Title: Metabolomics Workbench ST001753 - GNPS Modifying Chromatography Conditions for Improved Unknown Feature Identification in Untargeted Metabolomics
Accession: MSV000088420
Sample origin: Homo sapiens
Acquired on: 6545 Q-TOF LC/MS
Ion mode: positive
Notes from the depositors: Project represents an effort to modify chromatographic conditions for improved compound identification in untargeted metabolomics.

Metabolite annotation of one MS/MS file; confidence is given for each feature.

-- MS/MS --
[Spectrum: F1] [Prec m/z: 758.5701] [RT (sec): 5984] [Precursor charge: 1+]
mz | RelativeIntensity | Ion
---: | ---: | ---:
46.0659 | 35 | C2H8N+
86.0972 | 3 | 
184.0730 | 100 | C5H15NO4P+
758.5671 | 48 | precursor
ID: Level 3: PC 34:2 | C42H80NO8P | [M+H]+.

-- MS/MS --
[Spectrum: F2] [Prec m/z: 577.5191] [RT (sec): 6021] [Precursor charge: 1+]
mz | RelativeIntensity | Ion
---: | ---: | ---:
57.0701 | 31 | C4H9+
69.0689 | 8 | C5H9+
71.0853 | 11 | C5H11+
81.0703 | 9 | C6H9+
83.0854 | 12 | C6H11+
95.0856 | 21 | C7H11+
97.1006 | 11 | C7H13+
239.2367 | 12 | C16H31O+
265.2516 | 11 | C18H33O+
577.5154 | 100 | precursor
ID: The ion is C37H69O4+. Likely class: Glycerolipids. Confidence 1.00.

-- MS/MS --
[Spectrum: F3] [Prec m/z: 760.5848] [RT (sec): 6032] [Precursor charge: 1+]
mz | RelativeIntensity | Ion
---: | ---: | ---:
100.1142 | 3 | 
124.9980 | 3 | 
184.0723 | 100 | C5H15NO4P+
185.0767 | 14 | 
374.1520 | 6 | 
375.1439 | 4 | 
577.5253 | 6 | 
760.5809 | 69 | precursor
ID: [M+H]+ of PC 34:1, C42H82NO8P (rule-based lipid annotation).

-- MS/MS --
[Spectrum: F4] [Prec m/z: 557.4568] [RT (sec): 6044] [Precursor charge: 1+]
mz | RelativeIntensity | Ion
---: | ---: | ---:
95.0859 | 18 | C7H11+
215.1770 | 16 | 
257.2252 | 21 | C19H29+
335.2955 | 16 | C22H39O2+
401.3327 | 17 | 
423.3174 | 16 | 
451.3562 | 17 | 
521.4329 | 100 | C36H57O2+
539.4434 | 69 | C36H59O3+
557.4551 | 67 | precursor
ID: The ion is C36H61O4+. Confidence 0.90.

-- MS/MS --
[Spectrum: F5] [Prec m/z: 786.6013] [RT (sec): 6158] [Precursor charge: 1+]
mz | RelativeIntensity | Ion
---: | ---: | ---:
86.0603 | 10 | C4H8NO+
100.1108 | 5 | C6H14N+
184.0726 | 100 | C5H15NO4P+
185.0740 | 4 | 
400.1665 | 4 | 
563.4998 | 6 | C36H67O4+
603.5330 | 7 | C39H71O4+
786.5995 | 55 | precursor
ID: [M+H]+ of PC 36:2, C44H84NO8P (rule-based lipid annotation).
